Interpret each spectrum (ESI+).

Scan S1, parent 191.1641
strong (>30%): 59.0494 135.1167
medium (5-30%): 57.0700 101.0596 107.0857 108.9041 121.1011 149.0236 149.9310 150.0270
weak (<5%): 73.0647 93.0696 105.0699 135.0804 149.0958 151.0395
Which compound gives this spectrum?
Ion C10H23O3+, likely [M+H]+ of C10H22O3; structure open. Class: Organooxygen compounds. It comes off at 10.5 min.
Possible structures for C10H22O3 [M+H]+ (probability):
  1-(1-butoxypropan-2-yloxy)propan-2-ol, CCCCOCC(C)OCC(C)O 0.17
  3-(3-butoxypropoxy)propan-1-ol, CCCCOCCCOCCCO (in silico) 0.03
  other 0.80
Assigned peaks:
  m/z 121.1011 C9H13+
  m/z 107.0857 C8H11+
  m/z 101.0596 C5H9O2+
  m/z 73.0647 C4H9O+
  m/z 59.0494 C3H7O+
  m/z 57.0700 C4H9+

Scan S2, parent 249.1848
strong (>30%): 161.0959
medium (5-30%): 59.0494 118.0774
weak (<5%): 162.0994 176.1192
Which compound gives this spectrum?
The ion is C16H25O2+. It comes off at 10.1 min.
Assigned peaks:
  m/z 161.0959 C11H13O+
  m/z 118.0774 C9H10+•
  m/z 59.0494 C3H7O+

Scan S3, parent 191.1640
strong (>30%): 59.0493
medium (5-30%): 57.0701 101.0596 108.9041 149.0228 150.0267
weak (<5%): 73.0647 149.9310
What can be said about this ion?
Ion C10H23O3+, likely [M+H]+ of C10H22O3; structure open. It comes off at 10.3 min.
Possible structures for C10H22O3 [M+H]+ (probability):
  1-(1-butoxypropan-2-yloxy)propan-2-ol, CCCCOCC(C)OCC(C)O 0.17
  3-(3-butoxypropoxy)propan-1-ol, CCCCOCCCOCCCO (in silico) 0.03
  other 0.80
Assigned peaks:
  m/z 101.0596 C5H9O2+
  m/z 73.0647 C4H9O+
  m/z 59.0493 C3H7O+
  m/z 57.0701 C4H9+

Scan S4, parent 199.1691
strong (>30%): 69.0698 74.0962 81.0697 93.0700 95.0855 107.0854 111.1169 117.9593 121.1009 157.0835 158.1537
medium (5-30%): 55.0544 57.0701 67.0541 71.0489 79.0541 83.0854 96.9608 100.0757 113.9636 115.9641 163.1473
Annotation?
Ion C12H23O2+, likely [M+H]+ of C12H22O2; structure open. It comes off at 10.5 min.
Assigned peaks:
  m/z 163.1473 C12H19+
  m/z 121.1009 C9H13+
  m/z 111.1169 C8H15+
  m/z 107.0854 C8H11+
  m/z 95.0855 C7H11+
  m/z 93.0700 C7H9+
  m/z 83.0854 C6H11+
  m/z 81.0697 C6H9+
  m/z 79.0541 C6H7+
  m/z 71.0489 C4H7O+
  m/z 69.0698 C5H9+
  m/z 67.0541 C5H7+
  m/z 57.0701 C4H9+
  m/z 55.0544 C4H7+

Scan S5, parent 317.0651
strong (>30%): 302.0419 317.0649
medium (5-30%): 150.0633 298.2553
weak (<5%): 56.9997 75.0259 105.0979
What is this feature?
The ion is C16H13O7+. It comes off at 10.7 min.
Assigned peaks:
  m/z 317.0649 precursor
  m/z 302.0419 C15H10O7+•

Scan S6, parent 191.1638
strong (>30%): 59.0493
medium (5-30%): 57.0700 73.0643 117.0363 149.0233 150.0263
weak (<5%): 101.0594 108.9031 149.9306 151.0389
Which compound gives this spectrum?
Ion C10H23O3+, likely [M+H]+ of C10H22O3; structure open. Class: Organooxygen compounds. It comes off at 11.0 min.
Possible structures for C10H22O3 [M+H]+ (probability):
  1-(1-butoxypropan-2-yloxy)propan-2-ol, CCCCOCC(C)OCC(C)O 0.17
  3-(3-butoxypropoxy)propan-1-ol, CCCCOCCCOCCCO (in silico) 0.03
  other 0.80
Assigned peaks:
  m/z 101.0594 C5H9O2+
  m/z 73.0643 C4H9O+
  m/z 59.0493 C3H7O+
  m/z 57.0700 C4H9+

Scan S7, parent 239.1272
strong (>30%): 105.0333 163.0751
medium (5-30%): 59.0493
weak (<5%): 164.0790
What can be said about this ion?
Ion C13H19O4+, likely [M+H]+ of C13H18O4; structure open. It comes off at 10.0 min.
Possible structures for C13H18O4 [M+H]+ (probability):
  2-[2-(2-methoxyethoxy)ethoxy]-1-phenylethanone, COCCOCCOCC(=O)c1ccccc1 0.14
  1-(2-hydroxypropoxy)propan-2-yl benzoate, CC(O)COCC(C)OC(=O)c1ccccc1 0.09
  other 0.77
Assigned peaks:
  m/z 163.0751 C10H11O2+
  m/z 105.0333 C7H5O+
  m/z 59.0493 C3H7O+

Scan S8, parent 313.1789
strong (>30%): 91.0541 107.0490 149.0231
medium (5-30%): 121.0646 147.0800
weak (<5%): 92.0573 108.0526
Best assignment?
Ion formula probably C20H25O3+. It comes off at 10.9 min.
Assigned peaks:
  m/z 149.0231 C8H5O3+
  m/z 147.0800 C10H11O+
  m/z 121.0646 C8H9O+
  m/z 107.0490 C7H7O+
  m/z 91.0541 C7H7+

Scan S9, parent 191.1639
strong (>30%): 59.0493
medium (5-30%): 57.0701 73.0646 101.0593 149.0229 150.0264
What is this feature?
Ion C10H23O3+, likely [M+H]+ of C10H22O3; structure open. It comes off at 10.9 min.
Possible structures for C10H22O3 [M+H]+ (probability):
  1-(1-butoxypropan-2-yloxy)propan-2-ol, CCCCOCC(C)OCC(C)O 0.17
  3-(3-butoxypropoxy)propan-1-ol, CCCCOCCCOCCCO (in silico) 0.03
  other 0.80
Assigned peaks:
  m/z 101.0593 C5H9O2+
  m/z 73.0646 C4H9O+
  m/z 59.0493 C3H7O+
  m/z 57.0701 C4H9+

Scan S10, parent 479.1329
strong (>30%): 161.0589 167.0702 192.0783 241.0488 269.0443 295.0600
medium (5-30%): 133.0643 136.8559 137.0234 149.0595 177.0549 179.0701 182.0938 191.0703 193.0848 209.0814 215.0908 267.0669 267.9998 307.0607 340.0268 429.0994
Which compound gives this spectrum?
Ion C26H23O9+, likely [M+H]+ of C26H22O9; structure open. It comes off at 10.2 min.
Possible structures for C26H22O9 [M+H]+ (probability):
  COc1cc(C2Oc3ccc(C=C4Oc5cc(O)ccc5C4=O)cc3OC2CO)cc(OC)c1O 0.13
  other 0.87
Assigned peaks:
  m/z 307.0607 C18H11O5+
  m/z 295.0600 C17H11O5+
  m/z 269.0443 C15H9O5+
  m/z 241.0488 C14H9O4+
  m/z 215.0908 C10H15O5+
  m/z 209.0814 C11H13O4+
  m/z 193.0848 C11H13O3+
  m/z 192.0783 C11H12O3+•
  m/z 191.0703 C11H11O3+
  m/z 182.0938 C10H14O3+•
  m/z 179.0701 C10H11O3+
  m/z 177.0549 C10H9O3+
  m/z 167.0702 C9H11O3+
  m/z 161.0589 C10H9O2+
  m/z 149.0595 C9H9O2+
  m/z 137.0234 C7H5O3+
  m/z 133.0643 C9H9O+

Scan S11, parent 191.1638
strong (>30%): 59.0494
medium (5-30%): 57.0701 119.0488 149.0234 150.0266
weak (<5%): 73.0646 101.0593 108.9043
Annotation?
Ion C10H23O3+, likely [M+H]+ of C10H22O3; structure open. Class: Organooxygen compounds. It comes off at 10.2 min.
Possible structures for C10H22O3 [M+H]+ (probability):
  1-(1-butoxypropan-2-yloxy)propan-2-ol, CCCCOCC(C)OCC(C)O 0.17
  3-(3-butoxypropoxy)propan-1-ol, CCCCOCCCOCCCO (in silico) 0.03
  other 0.80
Assigned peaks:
  m/z 101.0593 C5H9O2+
  m/z 73.0646 C4H9O+
  m/z 59.0494 C3H7O+
  m/z 57.0701 C4H9+

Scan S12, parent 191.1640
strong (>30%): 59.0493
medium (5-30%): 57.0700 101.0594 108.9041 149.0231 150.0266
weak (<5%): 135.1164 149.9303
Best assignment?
Ion C10H23O3+, likely [M+H]+ of C10H22O3; structure open. It comes off at 10.7 min.
Possible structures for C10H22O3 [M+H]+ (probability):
  1-(1-butoxypropan-2-yloxy)propan-2-ol, CCCCOCC(C)OCC(C)O 0.17
  3-(3-butoxypropoxy)propan-1-ol, CCCCOCCCOCCCO (in silico) 0.03
  other 0.80
Assigned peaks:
  m/z 101.0594 C5H9O2+
  m/z 59.0493 C3H7O+
  m/z 57.0700 C4H9+

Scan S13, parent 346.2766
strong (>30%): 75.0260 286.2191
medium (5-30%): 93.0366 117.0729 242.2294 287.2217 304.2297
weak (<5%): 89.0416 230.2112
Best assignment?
Best formula C19H39NO2S as [M+H]+; not identified further. It comes off at 11.3 min.
Assigned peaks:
  m/z 304.2297 C16H34NO2S+
  m/z 286.2191 C16H32NOS+
  m/z 230.2112 C13H28NO2+
  m/z 117.0729 C6H13S+
  m/z 93.0366 C3H9OS+
  m/z 75.0260 C3H7S+

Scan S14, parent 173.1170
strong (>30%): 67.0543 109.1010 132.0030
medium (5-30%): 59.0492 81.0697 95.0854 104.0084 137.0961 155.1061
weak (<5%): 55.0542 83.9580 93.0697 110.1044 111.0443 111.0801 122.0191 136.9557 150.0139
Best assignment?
Ion C9H17O3+, likely [M+H]+ of C9H16O3; structure open. It comes off at 10.1 min.
Assigned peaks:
  m/z 155.1061 C9H15O2+
  m/z 137.0961 C9H13O+
  m/z 111.0801 C7H11O+
  m/z 109.1010 C8H13+
  m/z 95.0854 C7H11+
  m/z 81.0697 C6H9+
  m/z 67.0543 C5H7+
  m/z 59.0492 C3H7O+

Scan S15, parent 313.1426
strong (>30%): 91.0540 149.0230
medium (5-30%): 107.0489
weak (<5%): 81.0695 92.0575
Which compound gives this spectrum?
The ion is C19H21O4+. It comes off at 11.0 min.
Assigned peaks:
  m/z 149.0230 C8H5O3+
  m/z 107.0489 C7H7O+
  m/z 91.0540 C7H7+

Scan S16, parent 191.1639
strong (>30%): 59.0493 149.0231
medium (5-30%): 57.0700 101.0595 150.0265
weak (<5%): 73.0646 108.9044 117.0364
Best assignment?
Ion C10H23O3+, likely [M+H]+ of C10H22O3; structure open. Class: Organooxygen compounds. It comes off at 11.2 min.
Possible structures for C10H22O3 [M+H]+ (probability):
  1-(1-butoxypropan-2-yloxy)propan-2-ol, CCCCOCC(C)OCC(C)O 0.17
  3-(3-butoxypropoxy)propan-1-ol, CCCCOCCCOCCCO (in silico) 0.03
  other 0.80
Assigned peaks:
  m/z 101.0595 C5H9O2+
  m/z 59.0493 C3H7O+
  m/z 57.0700 C4H9+

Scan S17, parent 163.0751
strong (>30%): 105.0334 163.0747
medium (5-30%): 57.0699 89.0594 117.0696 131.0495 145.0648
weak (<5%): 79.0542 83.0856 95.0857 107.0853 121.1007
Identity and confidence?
The ion is C10H11O2+. May be an in-source fragment. It comes off at 10.1 min.
Assigned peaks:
  m/z 163.0747 precursor
  m/z 145.0648 C10H9O+
  m/z 131.0495 C9H7O+
  m/z 117.0696 C9H9+
  m/z 105.0334 C7H5O+

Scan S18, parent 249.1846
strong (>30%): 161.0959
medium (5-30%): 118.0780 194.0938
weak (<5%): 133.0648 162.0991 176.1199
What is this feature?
The ion is C16H25O2+. May be an in-source fragment. It comes off at 10.5 min.
Assigned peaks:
  m/z 161.0959 C11H13O+
  m/z 118.0780 C9H10+•

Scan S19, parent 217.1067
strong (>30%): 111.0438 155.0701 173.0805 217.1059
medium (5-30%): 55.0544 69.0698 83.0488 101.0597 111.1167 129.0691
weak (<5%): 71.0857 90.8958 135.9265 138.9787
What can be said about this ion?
The ion is C10H17O5+. It comes off at 11.1 min.
Assigned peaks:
  m/z 217.1059 precursor
  m/z 173.0805 C8H13O4+
  m/z 155.0701 C8H11O3+
  m/z 111.1167 C8H15+
  m/z 111.0438 C6H7O2+
  m/z 101.0597 C5H9O2+
  m/z 83.0488 C5H7O+
  m/z 69.0698 C5H9+
  m/z 55.0544 C4H7+

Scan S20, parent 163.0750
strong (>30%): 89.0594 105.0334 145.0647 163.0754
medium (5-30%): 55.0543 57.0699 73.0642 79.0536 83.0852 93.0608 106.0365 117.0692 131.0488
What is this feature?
The ion is C10H11O2+. It comes off at 11.0 min.
Assigned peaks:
  m/z 163.0754 precursor
  m/z 145.0647 C10H9O+
  m/z 131.0488 C9H7O+
  m/z 117.0692 C9H9+
  m/z 105.0334 C7H5O+
  m/z 79.0536 C6H7+
  m/z 55.0543 C4H7+

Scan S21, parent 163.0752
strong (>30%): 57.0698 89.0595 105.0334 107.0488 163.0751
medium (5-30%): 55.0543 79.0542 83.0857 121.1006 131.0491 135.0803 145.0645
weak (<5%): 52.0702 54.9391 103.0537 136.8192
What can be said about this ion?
The ion is C10H11O2+. It comes off at 10.2 min.
Assigned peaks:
  m/z 163.0751 precursor
  m/z 145.0645 C10H9O+
  m/z 135.0803 C9H11O+
  m/z 131.0491 C9H7O+
  m/z 107.0488 C7H7O+
  m/z 105.0334 C7H5O+
  m/z 103.0537 C8H7+
  m/z 79.0542 C6H7+
  m/z 55.0543 C4H7+

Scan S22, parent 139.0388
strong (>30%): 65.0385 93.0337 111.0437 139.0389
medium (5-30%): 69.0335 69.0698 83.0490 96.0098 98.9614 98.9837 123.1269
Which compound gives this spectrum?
The ion is C7H7O3+. It comes off at 11.2 min.
Assigned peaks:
  m/z 139.0389 precursor
  m/z 111.0437 C6H7O2+
  m/z 93.0337 C6H5O+
  m/z 83.0490 C5H7O+
  m/z 69.0335 C4H5O+
  m/z 65.0385 C5H5+

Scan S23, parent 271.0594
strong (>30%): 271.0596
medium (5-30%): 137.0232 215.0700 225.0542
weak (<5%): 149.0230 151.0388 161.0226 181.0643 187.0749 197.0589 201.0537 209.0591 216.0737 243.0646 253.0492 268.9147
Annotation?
The ion is C15H11O5+. It comes off at 10.1 min.
Assigned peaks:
  m/z 271.0596 precursor
  m/z 253.0492 C15H9O4+
  m/z 243.0646 C14H11O4+
  m/z 225.0542 C14H9O3+
  m/z 215.0700 C13H11O3+
  m/z 201.0537 C12H9O3+
  m/z 197.0589 C13H9O2+
  m/z 181.0643 C13H9O+
  m/z 161.0226 C9H5O3+
  m/z 151.0388 C8H7O3+
  m/z 137.0232 C7H5O3+

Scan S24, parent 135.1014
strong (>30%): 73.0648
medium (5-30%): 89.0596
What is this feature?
The ion is C6H15O3+. Class: Organooxygen compounds. It comes off at 10.6 min.
Assigned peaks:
  m/z 89.0596 C4H9O2+
  m/z 73.0648 C4H9O+

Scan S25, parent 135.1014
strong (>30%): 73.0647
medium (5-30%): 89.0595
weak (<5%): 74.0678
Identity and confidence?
The ion is C6H15O3+. It comes off at 11.0 min.
Assigned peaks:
  m/z 89.0595 C4H9O2+
  m/z 73.0647 C4H9O+

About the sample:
The study covers: Aspergillaceae sp., Meruliaceae sp.
Instrument: Q Exactive Plus
Study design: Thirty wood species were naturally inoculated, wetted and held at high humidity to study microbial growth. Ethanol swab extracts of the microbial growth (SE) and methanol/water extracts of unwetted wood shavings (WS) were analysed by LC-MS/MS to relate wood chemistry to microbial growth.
Material: unwetted wood shavings
Extract: 50/50 methanol/water
Project: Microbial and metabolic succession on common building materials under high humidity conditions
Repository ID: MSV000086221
